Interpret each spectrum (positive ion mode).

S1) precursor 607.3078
120.080 21 C8H10N+
129.102 16 C6H13N2O+
136.074 19 C6H8N4+•
201.123 51 C9H17N2O3+
214.119 30 C9H16N3O3+
230.077 33 C8H12N3O5+
263.137 17
329.144 100 C13H21N4O6+
330.145 19 C17H20N3O4+
397.206 18 C18H29N4O6+
ID: Ion C28H43N6O9+, likely [M+H]+ of C28H42N6O9; structure open. Confidence 0.96. It comes off at 3.8 min.

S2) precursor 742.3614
229.156 35 C9H18FN6+
246.089 34
333.124 32
417.243 27
480.192 27
564.310 29
677.334 45
678.013 31
734.841 27
742.363 100 precursor
ID: Level 4: C39H45F2N9O4 | [M+H]+. It comes off at 4.6 min.

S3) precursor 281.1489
84.081 19 C5H10N+
91.054 79 C7H7+
103.053 50 C8H7+
110.072 20
119.049 39 C8H7O+
120.081 100 C8H10N+
121.084 14
130.063 15
136.075 73 C8H10NO+
182.059 14
ID: Ion C14H21N2O4+, likely [M+H]+ of C14H20N2O4; structure open. Class: Carboxylic acids and derivatives. Confidence 0.94. It comes off at 0.6 min.

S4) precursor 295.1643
84.045 15 C4H6NO+
91.054 32 C7H7+
107.047 15
110.072 26
119.050 27 C8H7O+
120.080 100 C8H10N+
121.084 14
123.045 11 C7H7O2+
136.075 55 C8H10NO+
186.089 13
ID: Ion C15H23N2O4+, likely [M+H]+ of C15H22N2O4; structure open. Class: Carboxylic acids and derivatives. Confidence 0.94. It comes off at 2.8 min.

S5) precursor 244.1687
120.044 2
130.064 14 C9H8N+
131.072 2
146.059 3
158.061 4
159.068 100 C10H9NO+•
160.072 13
172.076 41 C11H10NO+ (loss of C5H12)
173.081 7
244.169 35 precursor
ID: [M+H]+ of C16H21NO: HHQ, CCCCCCCc1cc(=O)c2ccccc2[nH]1. Confidence 0.99. It comes off at 5.5 min.
Possible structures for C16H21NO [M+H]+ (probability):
- HHQ, CCCCCCCc1cc(=O)c2ccccc2[nH]1 (99%)
- none of these (1%)

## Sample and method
Organism: Homo sapiens
Mass spectrometer: maXis
Sample metadata: material: sputum; extract: ethyl acetate and methanol; clinical group: cystic fibrosis; method: Bruker maXis Impact II, C18 reversed-phase LC-MS/MS
Project: Longitudinal CF Sputum Samples
